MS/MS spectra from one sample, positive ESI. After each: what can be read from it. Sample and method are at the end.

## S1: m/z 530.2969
over 20%: 120.0809 [C8H10N+] / 127.0867 [C6H11N2O+] / 155.0816 [C7H11N2O2+] / 217.1340 [C13H17N2O+] / 229.1549 [C11H21N2O3+] / 530.2972 [C27H40N5O6+ (precursor)]. 5 to 20%: 86.0967 [C5H12N+] / 183.1492 [C10H19N2O+] / 245.1292 [C14H17N2O2+] / 270.1449 [C12H20N3O4+] / 286.1754 [C13H24N3O4+] / 302.1493 [C16H20N3O3+] / 383.2309 / 387.2404 [C21H31N4O3+].
C27H40N5O6+; most likely C27H39N5O6 as [M+H]+. No structure assigned. Likely class: Polypeptides. Retention 2.8 min.
Ranked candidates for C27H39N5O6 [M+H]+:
  0.30 CCC(C)C(NC(=O)C1CCCN1C(=O)CNC(=O)C1CCCN1C(=O)C(N)Cc1ccccc1)C(=O)O
  0.07 CC(C)CC(NC(=O)C1CCCN1C(=O)CNC(=O)C1CCCN1C(=O)C(N)Cc1ccccc1)C(=O)O (in silico)
  0.63 something else

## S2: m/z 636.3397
over 20%: 116.0707 [C5H10NO2+] / 120.0808 [C8H10N+] / 233.1287 [C13H17N2O2+] / 261.1235 [C14H17N2O3+] / 376.1870 [C19H26N3O5+]. 5 to 20%: 86.0966 [C5H12N+] / 136.0757 [C8H10NO+] / 233.1634 / 261.1591 [C15H21N2O2+] / 279.1338 [C14H19N2O4+] / 358.2128 [C20H28N3O3+]. up to 5%: 379.2024 / 408.1922 / 493.2816.
C34H46N5O7+; most likely C34H45N5O7 as [M+H]+. No structure assigned. Retention 2.8 min.
Ranked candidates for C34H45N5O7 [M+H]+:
  0.06 CC(C)CC(NC(=O)C(N)Cc1ccccc1)C(=O)N1CCCC1C(=O)NC(Cc1ccc(O)cc1)C(=O)N1CCCC1C(=O)O (in silico)
  0.05 CCC(C)C(NC(=O)C(N)Cc1ccccc1)C(=O)N1CCCC1C(=O)NC(Cc1ccc(O)cc1)C(=O)N1CCCC1C(=O)O (in silico)
  0.89 something else

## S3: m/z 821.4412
over 20%: 169.1337 [C9H17N2O+] / 215.1394 [C10H19N2O3+] / 338.1347 [C15H20N3O6+] / 409.2085 / 437.2034. 5 to 20%: 86.0966 [C5H12N+] / 127.0867 [C6H11N2O+] / 155.0816 [C7H11N2O2+] / 197.1286 [C10H17N2O2+] / 272.1605 [C12H22N3O4+] / 385.2448 / 550.2875 / 581.3660 / 607.3093.
C38H61N8O12+; most likely C38H60N8O12 as [M+H]+. No structure assigned. Retention 2.8 min.
Ranked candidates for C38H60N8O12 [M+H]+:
  0.17 CC(C)CC(NC(=O)C(NC(=O)C1CCCN1C(=O)C(CCC(=O)O)NC(=O)C1CCC(=O)N1)C(C)C)C(=O)NCC(=O)N1CCCC1C(=O)NC(C(=O)O)C(C)C (in silico)
  0.83 something else

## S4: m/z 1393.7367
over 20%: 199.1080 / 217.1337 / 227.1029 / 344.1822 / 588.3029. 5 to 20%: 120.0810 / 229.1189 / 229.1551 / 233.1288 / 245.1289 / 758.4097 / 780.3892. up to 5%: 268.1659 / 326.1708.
No annotation. Retention 2.8 min.

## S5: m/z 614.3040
over 20%: 84.0446 [C4H6NO+] / 86.0966 [C5H12N+] / 102.0551 [C4H8NO2+] / 132.1020 [C6H14NO2+] / 197.1285 [C10H17N2O2+] / 225.1237 [C11H17N2O3+] / 241.0821 [C10H13N2O5+] / 243.1341 [C11H19N2O4+] / 259.0925 [C10H15N2O6+] / 354.1664 [C16H24N3O6+]. 5 to 20%: 129.0661 [C5H9N2O2+] / 130.0500 [C5H8NO3+] / 326.1714 [C15H24N3O5+] / 483.2093 [C21H31N4O9+].
C27H44N5O11+; most likely C27H43N5O11 as [M+H]+. No structure assigned. Likely class: Polypeptides. Retention 2.8 min.
Ranked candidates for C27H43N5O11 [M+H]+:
  0.11 CC(C)CC(NC(=O)C(CCC(=O)O)NC(=O)C(CCC(=O)O)NC(=O)C(CC(C)C)NC(=O)C1CCC(=O)N1)C(=O)O (in silico)
  0.05 CCC(C)C(NC(=O)C(CCC(=O)O)NC(=O)C(CCC(=O)O)NC(=O)C(NC(=O)C1CCC(=O)N1)C(C)CC)C(=O)O (in silico)
  0.84 something else

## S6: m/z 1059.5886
over 20%: 229.1549 [C11H21N2O3+] / 530.2977. 5 to 20%: 120.0809 [C8H10N+] / 127.0867 [C6H11N2O+] / 155.0816 [C7H11N2O2+] / 302.1498 [C16H20N3O3+] / 376.2237. up to 5%: 183.1493 / 217.1339 / 245.1288 / 274.1548 / 284.1397 / 371.2082 / 399.2031.
Ion formula C54H79N10O12+; adduct and structure open. Likely class: Polypeptides. Retention 2.8 min.
Ranked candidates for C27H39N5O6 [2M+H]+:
  0.30 CCC(C)C(NC(=O)C1CCCN1C(=O)C(Cc1ccccc1)NC(=O)C1CCCN1C(=O)CN)C(=O)O
  0.21 CC(C)CC(NC(=O)C1CCCN1C(=O)C(Cc1ccccc1)NC(=O)C1CCCN1C(=O)CN)C(=O)O
  0.49 something else

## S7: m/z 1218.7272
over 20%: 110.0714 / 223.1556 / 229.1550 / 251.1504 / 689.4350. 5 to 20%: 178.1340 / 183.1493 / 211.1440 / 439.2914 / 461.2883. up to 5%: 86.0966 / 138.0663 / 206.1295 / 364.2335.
No annotation. Retention 2.8 min.

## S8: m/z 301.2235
over 20%: 158.0926 [C6H12N3O2+] / 175.1192 [C6H15N4O2+] / 301.2232 [C14H29N4O3+ (precursor)]. 5 to 20%: 112.0870 [C5H10N3+] / 115.0866 [C5H11N2O+] / 116.0706 [C5H10NO2+] / 241.1917 [C13H25N2O2+ (loss of CH4N2O)] / 242.1747 [C13H24NO3+ (loss of CH5N3)] / 284.1965 [C14H26N3O3+ (loss of NH3)]. up to 5%: 86.0967 [C5H12N+] / 113.0706 [C5H9N2O+] / 114.1024 [C5H12N3+] / 130.0975 [C5H12N3O+] / 283.2124 [C14H27N4O2+ (loss of H2O)].
C14H29N4O3+; most likely C14H28N4O3 as [M+H]+. No structure assigned. Likely class: Carboxylic acids and derivatives. Retention 2.9 min.

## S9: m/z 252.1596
over 20%: 121.0649 [C8H9O+]. 5 to 20%: 138.0914 [C8H12NO+] / 252.1596 [C14H22NO3+ (precursor)]. up to 5%: 91.0544 [C7H7+] / 93.0700 [C7H9+] / 103.0543 [C8H7+] / 114.0915 [C6H12NO+] / 164.0708 [C9H10NO2+ (loss of C5H12O)] / 192.1020 / 234.1491 [C14H20NO2+ (loss of H2O)].
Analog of 3-hydroxypentanoyl tyramine (CCC(O)CC(=O)NCCc1ccc(O)cc1); mass difference +14.0157, +CH2. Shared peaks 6, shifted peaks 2. Ion C14H22NO3+, neutral C14H21NO3. Probably one more CH2 (methylated form or homolog); the site is not known. Retention 2.9 min.

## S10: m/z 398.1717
over 20%: 227.1182 [C14H15N2O+] / 255.1130 [C15H15N2O2+] / 283.1077 [C16H15N2O3+]. 5 to 20%: 130.0652 [C9H8N+]. up to 5%: 116.0705 / 158.0603 / 209.1075 / 398.1706 [C21H24N3O5+ (precursor)].
C21H24N3O5+; most likely C21H23N3O5 as [M+H]+. No structure assigned. Likely class: Carboxylic acids and derivatives. Retention 2.9 min.

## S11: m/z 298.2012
over 20%: 81.0701 [C6H9+] / 90.0551 [C3H8NO2+] / 93.0699 [C7H9+] / 95.0856 [C7H11+] / 107.0856 [C8H11+] / 109.1013 [C8H13+] / 123.1168 [C9H15+] / 149.1328 [C11H17+] / 173.1329 [C13H17+] / 191.1433 [C13H19O+] / 252.1967 [C15H26NO2+ (loss of CH2O2)]. 5 to 20%: 121.1013 [C9H13+] / 163.1478 [C12H19+] / 298.2010 [C16H28NO4+ (precursor)].
Ion formula C16H28NO4+; adduct and structure open. Likely class: Carboxylic acids and derivatives. Retention 3.0 min.

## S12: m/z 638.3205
over 20%: 120.0809 [C8H10N+] / 199.1080 [C9H15N2O3+] / 201.1230 [C9H17N2O3+] / 217.1340 [C13H17N2O+] / 219.1494 [C13H19N2O+] / 227.1028 [C10H15N2O4+] / 233.1291 [C13H17N2O2+] / 245.1288 [C14H17N2O2+] / 279.1339 [C14H19N2O4+] / 326.1708 [C15H24N3O5+] / 374.1717 [C19H24N3O5+] / 445.2458 [C23H33N4O5+] / 473.2389 [C24H33N4O6+] / 638.3216 [C33H44N5O8+ (precursor)].
C33H44N5O8+; most likely C33H43N5O8 as [M+H]+. No structure assigned. Retention 3.0 min.

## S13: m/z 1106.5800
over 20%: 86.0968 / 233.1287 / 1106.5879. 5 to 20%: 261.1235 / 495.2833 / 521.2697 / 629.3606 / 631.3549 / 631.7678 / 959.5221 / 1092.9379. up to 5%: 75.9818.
Unassigned. Retention 3.0 min.

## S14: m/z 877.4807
over 20%: 446.2743 / 686.3856 / 833.4542 / 877.4803 [C43H66N8NaO10+ (precursor)]. 5 to 20%: 347.2061 / 589.3323. up to 5%: 248.1368 [C11H19N3NaO2+] / 334.1740 / 374.2170 / 433.2418 / 481.2424 / 490.2980 / 492.2780 / 730.4104 [C34H57N7NaO9+].
C43H66N8NaO10+; most likely C43H66N8O10 as [M+Na]+. No structure assigned. Retention 3.0 min.
Ranked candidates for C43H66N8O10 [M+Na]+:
  0.48 CC(C)C(NC(=O)C(NC(=O)C1CCCN1C(=O)C(N)C(C)O)C(C)C)C(=O)NC(C(=O)N1CCCC1C(=O)N1CCCC1C(=O)NC(Cc1ccccc1)C(=O)O)C(C)C
  0.52 something else

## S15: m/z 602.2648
over 20%: 116.0707 [C5H10NO2+] / 217.1339 [C13H17N2O+] / 245.1286 [C14H17N2O2+] / 340.1329 [C15H22N3O4S+]. 5 to 20%: 120.0809 [C8H10N+] / 167.0818 [C8H11N2O2+] / 257.0956 / 263.1392 [C14H19N2O3+] / 360.1923 / 459.2064 [C23H31N4O4S+]. up to 5%: 215.0852 / 229.1546 / 243.0800 / 487.2007.
C29H40N5O7S+; most likely C29H39N5O7S as [M+H]+. No structure assigned. Retention 3.0 min.
Ranked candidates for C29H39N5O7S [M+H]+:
  0.22 CSCCC(NC(=O)C1CCC(=O)N1)C(=O)N1CCCC1C(=O)NC(Cc1ccccc1)C(=O)N1CCCC1C(=O)O (in silico)
  0.78 something else

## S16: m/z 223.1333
over 20%: 95.0856 [C7H11+] / 97.1013 [C7H13+] / 111.0078 [C5H3O3+] / 121.1012 [C9H13+] / 127.0392 [C6H7O3+ (loss of C7H12)] / 139.0391 [C7H7O3+ (loss of C6H12)] / 181.1225 [C11H17O2+ (loss of C2H2O)] / 223.1332 [C13H19O3+ (precursor)]. 5 to 20%: 93.0702 [C7H9+] / 97.0649 [C6H9O+] / 135.1170 [C10H15+ (loss of C3H4O3)] / 145.1013 [C11H13+ (loss of C2H6O3)] / 163.1118 [C11H15O+ (loss of C2H4O2)] / 199.1327.
Ion formula C13H19O3+; adduct and structure open. Retention 3.1 min.

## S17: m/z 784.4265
over 20%: 169.1335 [C9H17N2O+] / 197.1285 [C10H17N2O2+] / 199.1075 [C9H15N2O3+] / 217.1334 [C13H17N2O+] / 227.1029 [C10H15N2O4+] / 344.1823 / 588.3002 [C24H42N7O10+]. 5 to 20%: 98.0965 [C6H12N+] / 183.1494 [C10H19N2O+] / 211.1441 [C11H19N2O2+] / 229.1179 [C10H17N2O4+] / 245.1290 [C14H17N2O2+] / 294.1809 [C15H24N3O3+] / 360.1927.
C39H58N7O10+; most likely C39H57N7O10 as [M+H]+. No structure assigned. Retention 3.1 min.
Ranked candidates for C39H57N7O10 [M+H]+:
  0.07 CC(C)C(NC(=O)C(CCC(=O)O)NC(=O)C1CCCN1C(=O)C(Cc1ccccc1)NC(=O)C1CCCN1C(=O)C(NC(=O)C1CCCN1)C(C)C)C(=O)O (in silico)
  0.04 CC(C)C(N)C(=O)N1CCCC1C(=O)N1CCCC1C(=O)NC(Cc1ccccc1)C(=O)N1CCCC1C(=O)NC(CCC(=O)O)C(=O)NC(C(=O)O)C(C)C (in silico)
  0.89 something else

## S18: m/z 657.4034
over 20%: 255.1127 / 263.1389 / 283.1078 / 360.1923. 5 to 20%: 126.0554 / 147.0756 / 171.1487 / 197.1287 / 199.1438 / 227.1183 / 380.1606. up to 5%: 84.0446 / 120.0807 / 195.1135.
No annotation. Retention 3.1 min.

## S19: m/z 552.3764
over 20%: 86.0966 [C5H12N+] / 183.1493 [C10H19N2O+] / 211.1443 [C11H19N2O2+] / 229.1549 [C11H21N2O3+]. 5 to 20%: 324.2282 [C17H30N3O3+] / 342.2391 [C17H32N3O4+] / 552.3759 [C28H50N5O6+ (precursor)]. up to 5%: 98.0601 / 126.0550 / 255.1703 / 306.2171 / 421.2810 / 439.2914.
C28H50N5O6+; most likely C28H49N5O6 as [M+H]+. No structure assigned. Likely class: Carboxylic acids and derivatives. Retention 3.1 min.
Ranked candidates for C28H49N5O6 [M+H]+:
  0.33 CC(C)CC(N)C(=O)N1CCCC1C(=O)NC(CC(C)C)C(=O)N1CCCC1C(=O)NC(CC(C)C)C(=O)O
  0.10 CCC(C)C(N)C(=O)N1CCCC1C(=O)NC(C(=O)N1CCCC1C(=O)NC(C(=O)O)C(C)CC)C(C)CC (in silico)
  0.57 something else

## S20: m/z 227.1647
over 20%: 109.1013 [C8H13+] / 149.1327 [C11H17+ (loss of C2H6O3)] / 167.1433 [C11H19O+ (loss of C2H4O2)] / 227.1644 [C13H23O3+ (precursor)]. 5 to 20%: 81.0701 [C6H9+] / 83.0857 [C6H11+] / 93.0700 [C7H9+] / 95.0856 [C7H11+] / 107.0856 [C8H11+] / 121.1013 [C9H13+] / 123.1169 [C9H15+] / 163.1484 [C12H19+ (loss of CH2O2 + H2O)] / 191.1432 [C13H19O+ (loss of 2 H2O)] / 209.1538 [C13H21O2+ (loss of H2O)].
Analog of 3-hydroxy-8-undecenoic acid (CCC=CCCCCC(O)CC(=O)O); mass difference +26.0157, +C2H2. (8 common, 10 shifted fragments) That gives C13H22O3 ([M+H]+). Treat the relationship as a lead only. Retention 3.1 min.

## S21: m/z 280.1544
over 20%: 136.0758 [C8H10NO+ tyrosine immonium] / 165.0548 [C9H9O3+ from *C(Cc1ccc(O)cc1)C(=O)O] / 182.0814 [C9H12NO3+ (loss of C6H10O)]. 5 to 20%: 119.0491 [C8H7O+] / 123.0443 [C7H7O2+] / 147.0441 [C9H7O2+]. up to 5%: 91.0543 [C7H7+ benzyl/tropylium] / 99.0806 [C6H11O+] / 220.2064 / 234.1493 [C14H20NO2+ (loss of CH2O2)].
[M+H]+ of C15H21NO4; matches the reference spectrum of CCCCCC(=O)NC(Cc1ccc(O)cc1)C(=O)O. Retention 3.1 min.

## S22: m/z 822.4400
over 20%: 116.0707 [C5H10NO2+] / 120.0808 [C8H10N+] / 136.0757 [C8H10NO+] / 173.1286 [C8H17N2O2+] / 201.1234 [C9H17N2O3+] / 217.1339 [C13H17N2O+] / 245.1286 [C14H17N2O2+] / 300.1917 [C14H26N3O4+] / 360.1922. 5 to 20%: 233.1291 [C13H17N2O2+] / 261.1234 [C14H17N2O3+] / 263.1388 [C14H19N2O3+] / 408.1932 / 523.2559.
C42H60N7O10+; most likely C42H59N7O10 as [M+H]+. No structure assigned. Likely class: Carboxylic acids and derivatives. Retention 3.1 min.
Ranked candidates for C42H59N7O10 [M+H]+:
  0.08 CC(C)CC(NC(=O)C(N)CO)C(=O)NC(C(=O)NC(Cc1ccc(O)cc1)C(=O)N1CCCC1C(=O)NC(Cc1ccccc1)C(=O)N1CCCC1C(=O)O)C(C)C (in silico)
  0.03 CCC(C)C(NC(=O)C(N)CO)C(=O)NC(C(=O)NC(Cc1ccc(O)cc1)C(=O)N1CCCC1C(=O)NC(Cc1ccccc1)C(=O)N1CCCC1C(=O)O)C(C)C (in silico)
  0.89 something else

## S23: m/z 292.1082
over 20%: 274.0975 [C17H12N3O+ (loss of H2O)] / 292.1079 [C17H14N3O2+ (precursor)]. 5 to 20%: 132.0444 [C8H6NO+] / 146.0600 [C9H8NO+] / 160.0633 [C9H8N2O+•] / 161.0710 [C9H9N2O+] / 178.0866 / 179.0896 / 247.0873 [C16H11N2O+ (loss of CH3NO)] / 264.1130 [C16H14N3O+ (loss of CO)]. up to 5%: 86.0965 / 120.0446 / 147.0554 [C8H7N2O+] / 199.0507 [C11H7N2O2+ (loss of C6H7N)].
C17H14N3O2+; most likely C17H13N3O2 as [M+H]+. No structure assigned. Retention 3.2 min.
Ranked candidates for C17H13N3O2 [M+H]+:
  0.16 O=C1Nc2ccccc2C1Cc1nc2ccccc2c(=O)[nH]1 (in silico)
  0.05 O=c1c2ccccc2nc2n1C1Nc3ccccc3C1(O)C2
  0.79 something else

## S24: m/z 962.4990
over 20%: 120.0808 [C8H10N+] / 199.1078 [C9H15N2O3+] / 217.1339 [C13H17N2O+] / 227.1029 [C10H15N2O4+] / 245.1286 [C14H17N2O2+] / 326.1711 [C15H24N3O5+] / 548.2718. 5 to 20%: 219.1496 [C13H19N2O+] / 223.1082 [C11H15N2O3+] / 247.1442 [C14H19N2O2+] / 471.2240 / 473.2401 / 570.2928 / 792.3934.
C48H68N9O12+; most likely C48H67N9O12 as [M+H]+. No structure assigned. Likely class: Carboxylic acids and derivatives. Retention 3.2 min.
Ranked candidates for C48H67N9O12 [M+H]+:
  0.11 CC(NC(=O)C(N)C(C)C)C(=O)N1CCCC1C(=O)NC(Cc1ccccc1)C(=O)N1CCCC1C(=O)NC(CCC(=O)O)C(=O)NC(C(=O)NC(Cc1ccccc1)C(=O)NCC(=O)O)C(C)C (in silico)
  0.89 something else

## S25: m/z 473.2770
over 20%: 120.0808 [C8H10N+] / 174.1281 [C12H16N+] / 215.1184 [C13H15N2O+] / 215.1394 [C10H19N2O3+] / 217.1339 [C13H17N2O+] / 231.1493 [C14H19N2O+] / 245.1285 [C14H17N2O2+] / 259.1442 [C15H19N2O2+] / 279.1702 [C15H23N2O3+] / 360.1923 [C19H26N3O4+] / 376.2236 [C20H30N3O4+ (loss of C5H7NO)] / 473.2765 [C25H37N4O5+ (precursor)]. 5 to 20%: 118.0652 [C8H8N+] / 126.0548 [C6H8NO2+].
C25H37N4O5+; most likely C25H36N4O5 as [M+H]+. No structure assigned. Likely class: Polypeptides. Retention 3.2 min.
Ranked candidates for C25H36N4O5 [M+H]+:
  0.09 CC(C)CC(NC(=O)C(Cc1ccccc1)NC(=O)C1CCCN1C(=O)C1CCCN1)C(=O)O (in silico)
  0.06 CCC(C)C(NC(=O)C(Cc1ccccc1)NC(=O)C1CCCN1C(=O)C1CCCN1)C(=O)O (in silico)
  0.85 something else

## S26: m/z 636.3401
over 20%: 116.0706 [C5H10NO2+] / 120.0808 [C8H10N+] / 233.1287 [C13H17N2O2+] / 261.1234 [C14H17N2O3+] / 376.1866 [C19H26N3O5+]. 5 to 20%: 86.0967 [C5H12N+] / 136.0759 [C8H10NO+] / 233.1635 [C12H19N5+•] / 261.1588 / 279.1349 [C14H19N2O4+] / 351.2046 / 495.4407. up to 5%: 183.1488 / 379.2010 [C23H27N2O3+].
C34H46N5O7+; most likely C34H45N5O7 as [M+H]+. No structure assigned. Retention 3.2 min.
Ranked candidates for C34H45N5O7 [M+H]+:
  0.06 CC(C)CC(NC(=O)C(N)Cc1ccccc1)C(=O)N1CCCC1C(=O)NC(Cc1ccc(O)cc1)C(=O)N1CCCC1C(=O)O (in silico)
  0.05 CCC(C)C(NC(=O)C(N)Cc1ccccc1)C(=O)N1CCCC1C(=O)NC(Cc1ccc(O)cc1)C(=O)N1CCCC1C(=O)O (in silico)
  0.89 something else

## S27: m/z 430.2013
over 20%: 174.0584 [C7H12NO2S+] / 229.1548 [C11H21N2O3+]. 5 to 20%: 183.1491 [C10H19N2O+] / 202.0535 [C8H12NO3S+] / 299.1055 [C13H19N2O4S+]. up to 5%: 86.0966 / 104.0528 / 126.0552 / 271.1104 [C12H19N2O3S+] / 382.1994.
C19H32N3O6S+; most likely C19H31N3O6S as [M+H]+. No structure assigned. Likely class: Carboxylic acids and derivatives. Retention 3.2 min.

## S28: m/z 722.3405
over 20%: 116.0706 [C5H10NO2+] / 136.0757 [C8H10NO+] / 217.1338 [C13H17N2O+] / 245.1285 [C14H17N2O2+] / 360.1920 [C19H26N3O4+]. 5 to 20%: 120.0808 [C8H10N+] / 172.0968 [C8H14NO3+] / 233.1283 [C13H17N2O2+] / 261.1231 [C14H17N2O3+] / 263.1390 [C14H19N2O3+] / 363.1553 [C18H23N2O6+] / 460.2082 [C23H30N3O7+] / 523.2552. up to 5%: 408.1921 [C23H26N3O4+].
C37H48N5O10+; most likely C37H47N5O10 as [M+H]+. No structure assigned. Retention 3.2 min.

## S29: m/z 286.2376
over 20%: 92.0707 [C3H10NO2+] / 268.2272 [C16H30NO2+ (loss of H2O)] / 286.2376 [C16H32NO3+ (precursor)]. 5 to 20%: 95.0856 [C7H11+]. up to 5%: 81.0701 [C6H9+] / 83.0856 [C6H11+] / 93.0700 [C7H9+] / 97.1012 [C7H13+] / 107.0856 [C8H11+] / 109.1012 [C8H13+] / 121.1013 [C9H13+] / 135.1170 [C10H15+] / 226.1807 / 269.2106.
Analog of FA 13:1 amide of threonine; mass difference -27.9949, -CO. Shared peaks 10, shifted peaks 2. So [M+H]+ of C16H31NO3. The link is tentative. Retention 3.2 min.

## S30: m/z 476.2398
over 20%: 86.0966 [C5H12N+] / 116.0707 [C5H10NO2+] / 120.0809 [C8H10N+] / 220.0971 [C12H14NO3+] / 248.0919 [C13H14NO4+]. 5 to 20%: 229.1549 [C11H21N2O3+]. up to 5%: 101.0233 / 202.0863 / 333.1812 / 361.1760 [C19H25N2O5+].
C24H34N3O7+; most likely C24H33N3O7 as [M+H]+. No structure assigned. Likely class: Carboxylic acids and derivatives. Retention 3.3 min.
Ranked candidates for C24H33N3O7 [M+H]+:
  0.13 CC(C)CC(NC(=O)C(Cc1ccccc1)NC(=O)CCC(=O)O)C(=O)N1CCCC1C(=O)O (in silico)
  0.10 CCC(C)C(NC(=O)C(Cc1ccccc1)NC(=O)CCC(=O)O)C(=O)N1CCCC1C(=O)O (in silico)
  0.77 something else

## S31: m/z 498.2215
over 20%: 301.1521 [C15H22N2NaO3+] / 398.2053 [C20H29N3NaO4+] / 401.1687 [C19H26N2NaO6+ (loss of C5H7NO)] / 498.2215 [C24H33N3NaO7+ (precursor)]. 5 to 20%: 138.0527 [C5H9NNaO2+] / 142.0628 [C8H9NNa+] / 188.0683 [C9H11NNaO2+] / 270.0739 [C13H13NNaO4+] / 288.0842 [C13H15NNaO5+] / 355.1637 [C18H24N2NaO4+]. up to 5%: 154.0841 / 251.1370 [C11H20N2NaO3+] / 255.1479 / 383.1581 [C19H24N2NaO5+].
C24H33N3NaO7+; most likely C24H33N3O7 as [M+Na]+. No structure assigned. Likely class: Carboxylic acids and derivatives. Retention 3.3 min.
Ranked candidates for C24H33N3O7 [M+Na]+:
  0.09 CCC(C)C(NC(=O)C(Cc1ccccc1)NC(=O)CCC(=O)O)C(=O)N1CCCC1C(=O)O (in silico)
  0.08 CC(C)CC(NC(=O)C(Cc1ccccc1)NC(=O)CCC(=O)O)C(=O)N1CCCC1C(=O)O (in silico)
  0.83 something else

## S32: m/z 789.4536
over 20%: 110.0714 [C5H8N3+] / 210.0876 [C9H12N3O3+] / 229.1550 [C11H21N2O3+] / 238.0826 [C10H12N3O4+] / 351.1666. 5 to 20%: 183.1496 [C10H19N2O+] / 211.1443 [C11H19N2O2+] / 220.0726 [C10H10N3O3+] / 333.1560 / 439.2917 / 448.2201 / 561.3027 [C27H41N6O7+] / 789.4564 [C38H61N8O10+ (precursor)]. up to 5%: 192.0774 [C9H10N3O2+].
C38H61N8O10+; most likely C38H60N8O10 as [M+H]+. No structure assigned. Retention 3.3 min.

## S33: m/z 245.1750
over 20%: 109.1012 [C8H13+] / 120.0809 / 149.1326 [C11H17+ (loss of C2H8O4)] / 167.1431 [C11H19O+ (loss of C2H6O3)] / 227.1644 [C13H23O3+ (loss of H2O)]. 5 to 20%: 81.0700 [C6H9+] / 85.0651 [C5H9O+] / 93.0700 [C7H9+] / 95.0856 [C7H11+] / 107.0856 [C8H11+] / 121.1013 [C9H13+] / 123.1167 [C9H15+] / 191.1429 [C13H19O+ (loss of 3 H2O)] / 209.1535 [C13H21O2+ (loss of 2 H2O)].
Ion C13H25O4+; neutral C13H24O4, RDBE 2; structure open. Retention 3.3 min.

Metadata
Organism or sample type: Bacillus cereus
Instrument: Q Exactive
Preparation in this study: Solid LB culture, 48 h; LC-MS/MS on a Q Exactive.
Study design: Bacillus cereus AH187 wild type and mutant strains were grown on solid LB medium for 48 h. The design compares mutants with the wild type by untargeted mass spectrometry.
Strain: AH187
Time: 48 h
Genotype: tasA mutant
Medium: LB agar
Data set: Baccereus
